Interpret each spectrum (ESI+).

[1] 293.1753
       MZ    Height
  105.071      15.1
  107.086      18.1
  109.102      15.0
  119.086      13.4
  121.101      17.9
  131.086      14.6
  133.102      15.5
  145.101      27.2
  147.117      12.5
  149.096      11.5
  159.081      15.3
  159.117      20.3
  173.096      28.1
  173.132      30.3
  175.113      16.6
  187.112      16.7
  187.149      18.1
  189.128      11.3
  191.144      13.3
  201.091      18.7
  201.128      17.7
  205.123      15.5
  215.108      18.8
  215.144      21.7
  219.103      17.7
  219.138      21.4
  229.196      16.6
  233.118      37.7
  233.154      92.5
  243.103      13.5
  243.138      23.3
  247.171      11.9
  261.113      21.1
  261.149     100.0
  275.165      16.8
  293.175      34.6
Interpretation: Composition C17H25O4+; not identified further. Confidence 1.00. Retention time: 5.3 min.
Peaks:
105.071 = C8H9+
107.086 = C8H11+
109.102 = C8H13+
119.086 = C9H11+
121.101 = C9H13+
131.086 = C10H11+
133.102 = C10H13+
145.101 = C11H13+
147.117 = C11H15+
149.096 = C10H13O+
159.081 = C11H11O+
159.117 = C12H15+
173.096 = C12H13O+
173.132 = C13H17+
175.113 = C12H15O+
187.112 = C13H15O+
187.149 = C14H19+
189.128 = C13H17O+
191.144 = C13H19O+
201.128 = C14H17O+ (C3H8O3 lost)
205.123 = C13H17O2+ (C4H8O2 lost)
215.108 = C14H15O2+ (C3H10O2 lost)
215.144 = C15H19O+ (C2H6O3 lost)
219.103 = C13H15O3+ (C4H10O lost)
219.138 = C14H19O2+ (C3H6O2 lost)
233.118 = C14H17O3+ (C3H8O lost)
233.154 = C15H21O2+ (C2H4O2 lost)
243.138 = C16H19O2+ (CH6O2 lost)
247.171 = C16H23O2+ (CH2O2 lost)
261.149 = C16H21O3+ (CH4O lost)
275.165 = C17H23O3+ (H2O lost)
293.175 = C17H25O4+ precursor

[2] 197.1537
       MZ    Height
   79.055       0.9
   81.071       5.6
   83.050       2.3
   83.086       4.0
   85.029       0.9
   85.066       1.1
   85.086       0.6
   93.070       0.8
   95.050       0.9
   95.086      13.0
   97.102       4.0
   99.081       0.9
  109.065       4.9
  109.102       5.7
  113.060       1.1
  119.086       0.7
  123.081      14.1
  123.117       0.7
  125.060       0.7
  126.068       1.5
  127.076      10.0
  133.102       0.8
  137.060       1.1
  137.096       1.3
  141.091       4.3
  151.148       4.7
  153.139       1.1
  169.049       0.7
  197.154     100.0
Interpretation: Composition C12H21O2+; not identified further. Confidence 1.00. Retention time: 5.3 min.
Peaks:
79.055 = C6H7+
81.071 = C6H9+
83.050 = C5H7O+
83.086 = C6H11+
85.029 = C4H5O2+
85.066 = C5H9O+
93.070 = C7H9+
95.050 = C6H7O+
95.086 = C7H11+
97.102 = C7H13+
99.081 = C6H11O+ (C6H10O lost)
109.065 = C7H9O+ (C5H12O lost)
109.102 = C8H13+ (C4H8O2 lost)
113.060 = C6H9O2+ (C6H12 lost)
119.086 = C9H11+ (C3H10O2 lost)
123.081 = C8H11O+ (C4H10O lost)
123.117 = C9H15+ (C3H6O2 lost)
125.060 = C7H9O2+ (C5H12 lost)
127.076 = C7H11O2+ (C5H10 lost)
133.102 = C10H13+ (C2H8O2 lost)
137.096 = C9H13O+ (C3H8O lost)
141.091 = C8H13O2+ (C4H8 lost)
151.148 = C11H19+ (CH2O2 lost)
197.154 = C12H21O2+ precursor

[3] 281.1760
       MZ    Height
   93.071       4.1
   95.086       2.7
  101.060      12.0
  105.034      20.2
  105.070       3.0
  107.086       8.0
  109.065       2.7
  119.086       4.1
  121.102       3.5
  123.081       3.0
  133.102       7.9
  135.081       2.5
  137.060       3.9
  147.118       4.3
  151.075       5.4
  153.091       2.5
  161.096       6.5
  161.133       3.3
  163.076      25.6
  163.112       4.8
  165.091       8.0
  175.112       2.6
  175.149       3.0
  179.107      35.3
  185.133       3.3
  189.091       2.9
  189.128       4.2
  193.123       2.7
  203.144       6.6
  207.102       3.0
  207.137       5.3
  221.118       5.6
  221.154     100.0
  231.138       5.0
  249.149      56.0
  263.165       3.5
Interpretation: Composition C16H25O4+; not identified further. Confidence 1.00. Retention time: 5.3 min.
Peaks:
93.071 = C7H9+
101.060 = C5H9O2+
105.034 = C7H5O+
107.086 = C8H11+
119.086 = C9H11+
133.102 = C10H13+
147.118 = C11H15+
151.075 = C9H11O2+
161.096 = C11H13O+
163.076 = C10H11O2+
163.112 = C11H15O+
165.091 = C10H13O2+
179.107 = C11H15O2+
189.128 = C13H17O+ (C3H8O3 lost)
203.144 = C14H19O+ (C2H6O3 lost)
221.118 = C13H17O3+ (C3H8O lost)
221.154 = C14H21O2+ (C2H4O2 lost)
249.149 = C15H21O3+ (CH4O lost)

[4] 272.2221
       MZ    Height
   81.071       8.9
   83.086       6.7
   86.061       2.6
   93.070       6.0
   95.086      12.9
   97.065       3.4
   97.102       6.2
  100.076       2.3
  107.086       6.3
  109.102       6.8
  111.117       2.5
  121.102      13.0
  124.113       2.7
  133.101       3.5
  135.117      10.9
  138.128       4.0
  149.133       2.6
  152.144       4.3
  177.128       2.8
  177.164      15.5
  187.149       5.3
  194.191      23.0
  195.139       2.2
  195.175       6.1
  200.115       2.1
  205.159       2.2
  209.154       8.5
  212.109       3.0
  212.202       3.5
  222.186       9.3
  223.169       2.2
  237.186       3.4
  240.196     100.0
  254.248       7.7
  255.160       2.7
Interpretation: Composition C15H30NO3+; not identified further. Confidence 1.00. Retention time: 5.3 min.
Peaks:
81.071 = C6H9+
83.086 = C6H11+
93.070 = C7H9+
95.086 = C7H11+
97.102 = C7H13+
107.086 = C8H11+
109.102 = C8H13+
121.102 = C9H13+
135.117 = C10H15+
138.128 = C9H16N+
152.144 = C10H18N+
177.164 = C13H21+ (C2H9NO3 lost)
187.149 = C14H19+ (CH11NO3 lost)
194.191 = C13H24N+ (C2H6O3 lost)
195.175 = C13H23O+ (C2H7NO2 lost)
209.154 = C13H21O2+ (C2H9NO lost)
222.186 = C14H24NO+ (CH6O2 lost)
240.196 = C14H26NO2+ (CH4O lost)

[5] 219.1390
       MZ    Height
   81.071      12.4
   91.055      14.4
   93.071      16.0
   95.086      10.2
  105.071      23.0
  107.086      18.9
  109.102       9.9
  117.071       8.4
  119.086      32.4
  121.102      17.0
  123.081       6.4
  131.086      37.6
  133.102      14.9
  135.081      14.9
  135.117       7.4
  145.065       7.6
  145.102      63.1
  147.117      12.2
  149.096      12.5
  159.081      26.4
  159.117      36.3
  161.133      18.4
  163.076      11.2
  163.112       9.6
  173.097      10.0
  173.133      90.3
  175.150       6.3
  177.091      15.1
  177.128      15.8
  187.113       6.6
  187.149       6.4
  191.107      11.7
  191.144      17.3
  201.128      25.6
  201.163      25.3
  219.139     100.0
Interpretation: Composition C14H19O2+; not identified further. Confidence 1.00. Retention time: 5.3 min.
Peaks:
81.071 = C6H9+
91.055 = C7H7+
93.071 = C7H9+
95.086 = C7H11+
105.071 = C8H9+
107.086 = C8H11+
109.102 = C8H13+
117.071 = C9H9+
119.086 = C9H11+
121.102 = C9H13+ (C5H6O2 lost)
123.081 = C8H11O+ (C6H8O lost)
131.086 = C10H11+ (C4H8O2 lost)
133.102 = C10H13+ (C4H6O2 lost)
135.081 = C9H11O+ (C5H8O lost)
135.117 = C10H15+ (C4H4O2 lost)
145.065 = C10H9O+ (C4H10O lost)
145.102 = C11H13+ (C3H6O2 lost)
147.117 = C11H15+ (C3H4O2 lost)
149.096 = C10H13O+ (C4H6O lost)
159.081 = C11H11O+ (C3H8O lost)
159.117 = C12H15+ (C2H4O2 lost)
161.133 = C12H17+ (C2H2O2 lost)
163.076 = C10H11O2+ (C4H8 lost)
163.112 = C11H15O+ (C3H4O lost)
173.097 = C12H13O+ (C2H6O lost)
173.133 = C13H17+ (CH2O2 lost)
175.150 = C13H19+ (CO2 lost)
177.091 = C11H13O2+ (C3H6 lost)
177.128 = C12H17O+ (C2H2O lost)
187.113 = C13H15O+ (CH4O lost)
191.107 = C12H15O2+ (C2H4 lost)
191.144 = C13H19O+ (CO lost)
201.128 = C14H17O+ (H2O lost)
219.139 = C14H19O2+ precursor

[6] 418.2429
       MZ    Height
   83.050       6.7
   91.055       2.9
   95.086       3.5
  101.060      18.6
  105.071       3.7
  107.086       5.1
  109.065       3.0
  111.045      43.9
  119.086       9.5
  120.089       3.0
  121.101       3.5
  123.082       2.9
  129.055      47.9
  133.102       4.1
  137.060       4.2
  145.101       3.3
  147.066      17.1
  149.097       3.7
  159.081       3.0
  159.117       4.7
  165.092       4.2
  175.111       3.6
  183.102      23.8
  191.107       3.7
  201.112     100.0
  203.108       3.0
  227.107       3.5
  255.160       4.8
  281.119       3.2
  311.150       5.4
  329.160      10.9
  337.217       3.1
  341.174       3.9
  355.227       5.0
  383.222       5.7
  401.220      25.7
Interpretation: Composition C20H36NO8+; not identified further. Confidence 1.00. Retention time: 5.3 min.
Peaks:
83.050 = C5H7O+
101.060 = C5H9O2+
107.086 = C8H11+
111.045 = C6H7O2+
119.086 = C9H11+
129.055 = C6H9O3+
133.102 = C10H13+
137.060 = C8H9O2+
147.066 = C6H11O4+
159.117 = C12H15+
165.092 = C10H13O2+
183.102 = C10H15O3+
201.112 = C10H17O4+
255.160 = C14H23O4+
329.160 = C16H25O7+ (C4H11NO lost)
401.220 = C20H33O8+ (NH3 lost)

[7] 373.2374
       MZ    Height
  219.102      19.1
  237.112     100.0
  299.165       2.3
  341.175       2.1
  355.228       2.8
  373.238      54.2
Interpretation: Composition C23H33O4+; not identified further. Confidence 1.00. Retention time: 5.2 min.
Peaks:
219.102 = C13H15O3+
237.112 = C13H17O4+
373.238 = C23H33O4+ precursor

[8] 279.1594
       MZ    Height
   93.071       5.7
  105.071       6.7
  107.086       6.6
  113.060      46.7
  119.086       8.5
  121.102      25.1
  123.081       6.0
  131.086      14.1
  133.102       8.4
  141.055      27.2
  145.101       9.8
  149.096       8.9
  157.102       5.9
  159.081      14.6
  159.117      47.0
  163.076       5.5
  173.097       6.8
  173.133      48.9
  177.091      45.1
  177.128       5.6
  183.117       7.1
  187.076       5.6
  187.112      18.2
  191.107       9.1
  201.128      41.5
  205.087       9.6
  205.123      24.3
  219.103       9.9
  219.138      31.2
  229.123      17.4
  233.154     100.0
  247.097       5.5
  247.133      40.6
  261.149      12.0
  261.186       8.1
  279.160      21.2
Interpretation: Ion C16H23O4+, likely [M+H]+ of C16H22O4; structure open. Confidence 0.86. Retention time: 5.1 min.
Peaks:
93.071 = C7H9+
105.071 = C8H9+
107.086 = C8H11+
113.060 = C6H9O2+
119.086 = C9H11+
121.102 = C9H13+
123.081 = C8H11O+
131.086 = C10H11+
133.102 = C10H13+
141.055 = C7H9O3+
145.101 = C11H13+
149.096 = C10H13O+
157.102 = C12H13+
159.081 = C11H11O+
159.117 = C12H15+
163.076 = C10H11O2+
173.097 = C12H13O+
173.133 = C13H17+
177.091 = C11H13O2+
177.128 = C12H17O+
183.117 = C14H15+ (C2H8O4 lost)
187.112 = C13H15O+ (C3H8O3 lost)
191.107 = C12H15O2+ (C4H8O2 lost)
201.128 = C14H17O+ (C2H6O3 lost)
205.087 = C12H13O3+ (C4H10O lost)
205.123 = C13H17O2+ (C3H6O2 lost)
219.103 = C13H15O3+ (C3H8O lost)
219.138 = C14H19O2+ (C2H4O2 lost)
229.123 = C15H17O2+ (CH6O2 lost)
233.154 = C15H21O2+ (CH2O2 lost)
247.133 = C15H19O3+ (CH4O lost)
261.149 = C16H21O3+ (H2O lost)
279.160 = C16H23O4+ precursor

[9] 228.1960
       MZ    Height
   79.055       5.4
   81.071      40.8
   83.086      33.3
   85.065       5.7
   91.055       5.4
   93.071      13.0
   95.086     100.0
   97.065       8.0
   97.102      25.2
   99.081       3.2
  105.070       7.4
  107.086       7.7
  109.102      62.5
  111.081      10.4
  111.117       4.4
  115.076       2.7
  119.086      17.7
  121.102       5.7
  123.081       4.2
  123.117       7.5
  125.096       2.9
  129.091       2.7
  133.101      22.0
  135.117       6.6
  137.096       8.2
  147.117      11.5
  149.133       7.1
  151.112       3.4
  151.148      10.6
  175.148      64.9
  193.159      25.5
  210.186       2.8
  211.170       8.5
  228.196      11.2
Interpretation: Composition C13H26NO2+; not identified further. Class: Fatty Acyls. Confidence 1.00. Retention time: 5.1 min.
Peaks:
79.055 = C6H7+
81.071 = C6H9+
83.086 = C6H11+
85.065 = C5H9O+
91.055 = C7H7+
93.071 = C7H9+
95.086 = C7H11+
97.065 = C6H9O+
97.102 = C7H13+
105.070 = C8H9+
107.086 = C8H11+
109.102 = C8H13+
111.081 = C7H11O+
111.117 = C8H15+
119.086 = C9H11+
121.102 = C9H13+
123.081 = C8H11O+
123.117 = C9H15+
133.101 = C10H13+ (C3H13NO2 lost)
135.117 = C10H15+ (C3H11NO2 lost)
147.117 = C11H15+ (C2H11NO2 lost)
149.133 = C11H17+ (C2H9NO2 lost)
151.148 = C11H19+ (C2H7NO2 lost)
175.148 = C13H19+ (2 H2O + NH3 lost)
193.159 = C13H21O+ (H2O + NH3 lost)
211.170 = C13H23O2+ (NH3 lost)
228.196 = C13H26NO2+ precursor

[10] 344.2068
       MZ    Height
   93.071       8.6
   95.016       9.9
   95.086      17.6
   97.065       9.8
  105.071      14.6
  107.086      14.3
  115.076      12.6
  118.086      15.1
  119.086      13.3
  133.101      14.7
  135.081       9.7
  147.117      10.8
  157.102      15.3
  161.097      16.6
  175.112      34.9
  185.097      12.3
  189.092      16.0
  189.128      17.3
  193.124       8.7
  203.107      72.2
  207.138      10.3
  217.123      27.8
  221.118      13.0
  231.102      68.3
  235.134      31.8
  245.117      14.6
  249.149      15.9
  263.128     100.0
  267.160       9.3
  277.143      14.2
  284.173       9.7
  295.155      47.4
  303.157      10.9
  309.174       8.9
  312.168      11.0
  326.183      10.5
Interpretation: Ion C17H30NO6+, likely [M+NH4]+ of C17H26O6; structure open. Confidence 0.93. Retention time: 5.3 min.
Peaks:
93.071 = C7H9+
95.086 = C7H11+
97.065 = C6H9O+
105.071 = C8H9+
107.086 = C8H11+
115.076 = C6H11O2+
119.086 = C9H11+
133.101 = C10H13+
135.081 = C9H11O+
147.117 = C11H15+
157.102 = C12H13+
161.097 = C11H13O+
175.112 = C12H15O+
185.097 = C13H13O+
189.092 = C12H13O2+
189.128 = C13H17O+
193.124 = C12H17O2+
207.138 = C13H19O2+
217.123 = C14H17O2+
231.102 = C14H15O3+
235.134 = C14H19O3+
245.117 = C15H17O3+ (C2H13NO3 lost)
249.149 = C15H21O3+ (C2H9NO3 lost)
263.128 = C15H19O4+ (C2H11NO2 lost)
267.160 = C15H23O4+ (C2H7NO2 lost)
277.143 = C16H21O4+ (CH9NO2 lost)
295.155 = C16H23O5+ (CH7NO lost)

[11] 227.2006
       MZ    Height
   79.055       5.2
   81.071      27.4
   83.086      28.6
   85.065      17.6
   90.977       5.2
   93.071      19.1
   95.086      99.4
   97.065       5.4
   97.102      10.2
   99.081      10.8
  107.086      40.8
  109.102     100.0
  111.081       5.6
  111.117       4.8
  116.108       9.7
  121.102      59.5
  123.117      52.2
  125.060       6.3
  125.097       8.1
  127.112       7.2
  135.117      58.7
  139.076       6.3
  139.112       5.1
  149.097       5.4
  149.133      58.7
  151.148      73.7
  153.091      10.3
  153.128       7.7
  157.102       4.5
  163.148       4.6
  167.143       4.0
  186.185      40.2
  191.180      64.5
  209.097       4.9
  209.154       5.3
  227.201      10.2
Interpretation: Ion C14H27O2+, likely [M+H]+ of C14H26O2; structure open. Confidence 0.98. Retention time: 5.4 min.
Peaks:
79.055 = C6H7+
81.071 = C6H9+
83.086 = C6H11+
85.065 = C5H9O+
93.071 = C7H9+
95.086 = C7H11+
97.065 = C6H9O+
97.102 = C7H13+
99.081 = C6H11O+
107.086 = C8H11+
109.102 = C8H13+
111.081 = C7H11O+
111.117 = C8H15+
121.102 = C9H13+
123.117 = C9H15+
125.097 = C8H13O+
127.112 = C8H15O+
139.112 = C9H15O+ (C5H12O lost)
149.133 = C11H17+ (C3H10O2 lost)
151.148 = C11H19+ (C3H8O2 lost)
153.128 = C10H17O+ (C4H10O lost)
163.148 = C12H19+ (C2H8O2 lost)
167.143 = C11H19O+ (C3H8O lost)
191.180 = C14H23+ (2 H2O lost)
227.201 = C14H27O2+ precursor

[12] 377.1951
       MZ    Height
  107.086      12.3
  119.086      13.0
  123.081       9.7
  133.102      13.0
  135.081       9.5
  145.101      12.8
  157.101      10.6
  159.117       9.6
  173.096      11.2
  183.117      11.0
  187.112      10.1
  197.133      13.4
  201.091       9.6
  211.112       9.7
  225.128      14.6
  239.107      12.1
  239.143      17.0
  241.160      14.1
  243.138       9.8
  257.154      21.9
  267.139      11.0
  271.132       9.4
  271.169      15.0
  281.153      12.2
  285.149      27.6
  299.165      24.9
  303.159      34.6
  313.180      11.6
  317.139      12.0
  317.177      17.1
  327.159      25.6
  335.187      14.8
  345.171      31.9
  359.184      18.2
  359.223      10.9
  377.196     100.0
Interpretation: Composition C21H29O6+; not identified further. Confidence 1.00. Retention time: 5.1 min.
Peaks:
107.086 = C8H11+
119.086 = C9H11+
123.081 = C8H11O+
133.102 = C10H13+
135.081 = C9H11O+
145.101 = C11H13+
157.101 = C12H13+
159.117 = C12H15+
173.096 = C12H13O+
183.117 = C14H15+
187.112 = C13H15O+
197.133 = C15H17+
201.091 = C13H13O2+
211.112 = C15H15O+
225.128 = C16H17O+
241.160 = C17H21O+
257.154 = C17H21O2+
267.139 = C18H19O2+
271.169 = C18H23O2+
285.149 = C18H21O3+ (C3H8O3 lost)
299.165 = C19H23O3+ (C2H6O3 lost)
303.159 = C18H23O4+ (C3H6O2 lost)
313.180 = C20H25O3+ (CH2O2 + H2O lost)
317.139 = C18H21O5+ (C3H8O lost)
317.177 = C19H25O4+ (C2H4O2 lost)
335.187 = C19H27O5+ (C2H2O lost)
345.171 = C20H25O5+ (CH4O lost)
377.196 = C21H29O6+ precursor

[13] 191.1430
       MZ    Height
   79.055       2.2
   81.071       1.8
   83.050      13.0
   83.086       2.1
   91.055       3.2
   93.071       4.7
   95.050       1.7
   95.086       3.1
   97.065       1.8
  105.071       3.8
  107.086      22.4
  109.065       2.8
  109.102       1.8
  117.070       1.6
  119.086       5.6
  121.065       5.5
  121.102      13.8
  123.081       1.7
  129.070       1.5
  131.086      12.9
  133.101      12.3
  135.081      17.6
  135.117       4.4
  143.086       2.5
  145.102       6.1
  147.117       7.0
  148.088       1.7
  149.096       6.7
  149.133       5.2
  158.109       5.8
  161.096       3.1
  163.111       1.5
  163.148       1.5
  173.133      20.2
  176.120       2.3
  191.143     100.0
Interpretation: Composition C13H19O+; not identified further. Confidence 1.00. Retention time: 5.4 min.
Peaks:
79.055 = C6H7+
81.071 = C6H9+
83.050 = C5H7O+
83.086 = C6H11+
91.055 = C7H7+
93.071 = C7H9+ (C6H10O lost)
95.050 = C6H7O+ (C7H12 lost)
95.086 = C7H11+ (C6H8O lost)
97.065 = C6H9O+ (C7H10 lost)
105.071 = C8H9+ (C5H10O lost)
107.086 = C8H11+ (C5H8O lost)
109.065 = C7H9O+ (C6H10 lost)
109.102 = C8H13+ (C5H6O lost)
117.070 = C9H9+ (C4H10O lost)
119.086 = C9H11+ (C4H8O lost)
121.065 = C8H9O+ (C5H10 lost)
121.102 = C9H13+ (C4H6O lost)
123.081 = C8H11O+ (C5H8 lost)
129.070 = C10H9+ (C3H10O lost)
131.086 = C10H11+ (C3H8O lost)
133.101 = C10H13+ (C3H6O lost)
135.081 = C9H11O+ (C4H8 lost)
135.117 = C10H15+ (C3H4O lost)
143.086 = C11H11+ (C2H8O lost)
145.102 = C11H13+ (C2H6O lost)
147.117 = C11H15+ (C2H4O lost)
149.096 = C10H13O+ (C3H6 lost)
149.133 = C11H17+ (C2H2O lost)
158.109 = C12H14+•
161.096 = C11H13O+ (C2H6 lost)
163.148 = C12H19+ (CO lost)
173.133 = C13H17+ (H2O lost)
176.120 = C12H16O+•
191.143 = C13H19O+ precursor

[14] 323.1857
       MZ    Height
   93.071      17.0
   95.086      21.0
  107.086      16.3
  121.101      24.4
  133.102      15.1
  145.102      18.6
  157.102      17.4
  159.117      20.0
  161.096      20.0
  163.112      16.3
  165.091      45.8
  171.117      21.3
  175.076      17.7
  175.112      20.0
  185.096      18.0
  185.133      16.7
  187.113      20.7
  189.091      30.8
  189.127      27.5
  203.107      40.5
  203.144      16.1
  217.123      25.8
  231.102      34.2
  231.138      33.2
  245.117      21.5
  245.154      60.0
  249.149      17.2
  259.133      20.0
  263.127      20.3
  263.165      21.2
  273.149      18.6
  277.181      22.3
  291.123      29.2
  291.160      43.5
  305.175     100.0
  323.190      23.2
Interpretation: Composition C18H27O5+; not identified further. Confidence 0.99. Retention time: 5.0 min.
Peaks:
93.071 = C7H9+
95.086 = C7H11+
107.086 = C8H11+
121.101 = C9H13+
133.102 = C10H13+
145.102 = C11H13+
157.102 = C12H13+
159.117 = C12H15+
161.096 = C11H13O+
163.112 = C11H15O+
165.091 = C10H13O2+
175.076 = C11H11O2+
175.112 = C12H15O+
185.133 = C14H17+
187.113 = C13H15O+
189.091 = C12H13O2+
189.127 = C13H17O+
203.107 = C13H15O2+
203.144 = C14H19O+
217.123 = C14H17O2+
231.138 = C15H19O2+ (C3H8O3 lost)
245.117 = C15H17O3+ (C3H10O2 lost)
245.154 = C16H21O2+ (C2H6O3 lost)
249.149 = C15H21O3+ (C3H6O2 lost)
259.133 = C16H19O3+ (C2H8O2 lost)
263.165 = C16H23O3+ (C2H4O2 lost)
273.149 = C17H21O3+ (CH6O2 lost)
277.181 = C17H25O3+ (CH2O2 lost)
291.160 = C17H23O4+ (CH4O lost)
305.175 = C18H25O4+ (H2O lost)
323.190 = C18H27O5+ precursor

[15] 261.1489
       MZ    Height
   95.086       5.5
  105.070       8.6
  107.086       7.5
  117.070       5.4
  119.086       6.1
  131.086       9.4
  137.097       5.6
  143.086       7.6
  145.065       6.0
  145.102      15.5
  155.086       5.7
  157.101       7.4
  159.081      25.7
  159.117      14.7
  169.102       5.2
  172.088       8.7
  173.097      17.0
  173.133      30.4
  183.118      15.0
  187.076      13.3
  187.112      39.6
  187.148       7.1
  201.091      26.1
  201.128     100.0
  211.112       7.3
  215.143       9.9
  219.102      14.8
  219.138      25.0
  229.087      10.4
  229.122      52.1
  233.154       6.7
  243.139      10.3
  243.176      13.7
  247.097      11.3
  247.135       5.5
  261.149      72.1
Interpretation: Composition C16H21O3+; not identified further. Confidence 1.00. Retention time: 5.4 min.
Peaks:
95.086 = C7H11+
105.070 = C8H9+
107.086 = C8H11+
117.070 = C9H9+
119.086 = C9H11+
131.086 = C10H11+
137.097 = C9H13O+
143.086 = C11H11+
145.065 = C10H9O+
145.102 = C11H13+
155.086 = C12H11+
157.101 = C12H13+
159.081 = C11H11O+
159.117 = C12H15+
169.102 = C13H13+ (C3H8O3 lost)
173.097 = C12H13O+ (C4H8O2 lost)
173.133 = C13H17+ (C3H4O3 lost)
183.118 = C14H15+ (C2H6O3 lost)
187.076 = C12H11O2+ (C4H10O lost)
187.112 = C13H15O+ (C3H6O2 lost)
187.148 = C14H19+ (C2H2O3 lost)
201.091 = C13H13O2+ (C3H8O lost)
201.128 = C14H17O+ (C2H4O2 lost)
211.112 = C15H15O+ (CH6O2 lost)
215.143 = C15H19O+ (CH2O2 lost)
219.102 = C13H15O3+ (C3H6 lost)
219.138 = C14H19O2+ (C2H2O lost)
229.122 = C15H17O2+ (CH4O lost)
233.154 = C15H21O2+ (CO lost)
243.139 = C16H19O2+ (H2O lost)
247.135 = C15H19O3+ (CH2 lost)
261.149 = C16H21O3+ precursor

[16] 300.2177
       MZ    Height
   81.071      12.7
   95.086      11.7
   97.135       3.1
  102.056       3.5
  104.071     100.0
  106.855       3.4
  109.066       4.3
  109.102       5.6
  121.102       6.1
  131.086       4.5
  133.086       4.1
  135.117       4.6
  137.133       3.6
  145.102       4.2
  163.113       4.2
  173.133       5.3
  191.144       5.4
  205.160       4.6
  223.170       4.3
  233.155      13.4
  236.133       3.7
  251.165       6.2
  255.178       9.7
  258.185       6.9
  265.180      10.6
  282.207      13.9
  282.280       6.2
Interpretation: Composition C16H30NO4+; not identified further. Confidence 0.97. Retention time: 5.4 min.
Peaks:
81.071 = C6H9+
95.086 = C7H11+
104.071 = C4H10NO2+
109.066 = C7H9O+
109.102 = C8H13+
121.102 = C9H13+
131.086 = C10H11+
135.117 = C10H15+
145.102 = C11H13+
163.113 = C11H15O+
173.133 = C13H17+
191.144 = C13H19O+
205.160 = C14H21O+ (C2H9NO3 lost)
223.170 = C14H23O2+ (C2H7NO2 lost)
233.155 = C15H21O2+ (CH9NO2 lost)
251.165 = C15H23O3+ (CH7NO lost)
265.180 = C16H25O3+ (H2O + NH3 lost)
282.207 = C16H28NO3+ (H2O lost)

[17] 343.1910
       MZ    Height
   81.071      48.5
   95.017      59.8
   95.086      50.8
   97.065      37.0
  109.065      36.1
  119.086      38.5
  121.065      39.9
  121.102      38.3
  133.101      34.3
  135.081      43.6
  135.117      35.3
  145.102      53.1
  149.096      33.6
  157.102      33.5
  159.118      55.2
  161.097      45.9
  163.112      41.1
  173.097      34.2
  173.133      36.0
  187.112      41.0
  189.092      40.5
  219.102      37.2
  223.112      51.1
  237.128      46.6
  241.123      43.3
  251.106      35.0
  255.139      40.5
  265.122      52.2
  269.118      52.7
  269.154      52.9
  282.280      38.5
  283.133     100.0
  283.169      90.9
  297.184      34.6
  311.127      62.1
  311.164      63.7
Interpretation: Composition C21H27O4+; not identified further. Confidence 0.98. Retention time: 5.1 min.
Peaks:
81.071 = C6H9+
95.086 = C7H11+
97.065 = C6H9O+
109.065 = C7H9O+
119.086 = C9H11+
121.065 = C8H9O+
121.102 = C9H13+
133.101 = C10H13+
135.081 = C9H11O+
135.117 = C10H15+
145.102 = C11H13+
149.096 = C10H13O+
157.102 = C12H13+
159.118 = C12H15+
161.097 = C11H13O+
163.112 = C11H15O+
173.097 = C12H13O+
173.133 = C13H17+
189.092 = C12H13O2+
219.102 = C13H15O3+
223.112 = C16H15O+
237.128 = C17H17O+
241.123 = C16H17O2+
255.139 = C17H19O2+ (C4H8O2 lost)
265.122 = C18H17O2+ (C3H10O2 lost)
269.118 = C17H17O3+ (C4H10O lost)
269.154 = C18H21O2+ (C3H6O2 lost)
283.133 = C18H19O3+ (C3H8O lost)
283.169 = C19H23O2+ (C2H4O2 lost)
311.164 = C20H23O3+ (CH4O lost)

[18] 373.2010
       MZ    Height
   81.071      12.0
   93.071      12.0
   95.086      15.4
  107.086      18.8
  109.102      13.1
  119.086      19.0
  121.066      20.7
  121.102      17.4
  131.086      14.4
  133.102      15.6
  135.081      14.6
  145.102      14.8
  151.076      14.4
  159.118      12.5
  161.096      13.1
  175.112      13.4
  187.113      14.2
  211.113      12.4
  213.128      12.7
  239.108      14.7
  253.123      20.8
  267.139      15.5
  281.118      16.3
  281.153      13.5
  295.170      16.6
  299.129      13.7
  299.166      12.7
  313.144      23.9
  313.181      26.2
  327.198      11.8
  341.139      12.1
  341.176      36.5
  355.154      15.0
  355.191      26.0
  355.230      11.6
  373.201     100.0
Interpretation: Composition C22H29O5+; not identified further. Confidence 1.00. Retention time: 5.2 min.
Peaks:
81.071 = C6H9+
93.071 = C7H9+
95.086 = C7H11+
107.086 = C8H11+
109.102 = C8H13+
119.086 = C9H11+
121.066 = C8H9O+
121.102 = C9H13+
131.086 = C10H11+
133.102 = C10H13+
135.081 = C9H11O+
145.102 = C11H13+
151.076 = C9H11O2+
159.118 = C12H15+
161.096 = C11H13O+
175.112 = C12H15O+
187.113 = C13H15O+
211.113 = C15H15O+
213.128 = C15H17O+
239.108 = C16H15O2+
253.123 = C17H17O2+
267.139 = C18H19O2+
295.170 = C20H23O2+ (C2H6O3 lost)
299.129 = C18H19O4+ (C4H10O lost)
299.166 = C19H23O3+ (C3H6O2 lost)
313.144 = C19H21O4+ (C3H8O lost)
313.181 = C20H25O3+ (C2H4O2 lost)
327.198 = C21H27O3+ (CH2O2 lost)
341.176 = C21H25O4+ (CH4O lost)
355.191 = C22H27O4+ (H2O lost)
373.201 = C22H29O5+ precursor

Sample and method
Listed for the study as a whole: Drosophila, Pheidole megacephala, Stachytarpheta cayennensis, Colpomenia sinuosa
MS platform: Q Exactive
Material: seawater dissolved organic matter
Extract: methanol (100%)
Latitude and longitude as deposited: 21.63 N, 158.04 W
Method: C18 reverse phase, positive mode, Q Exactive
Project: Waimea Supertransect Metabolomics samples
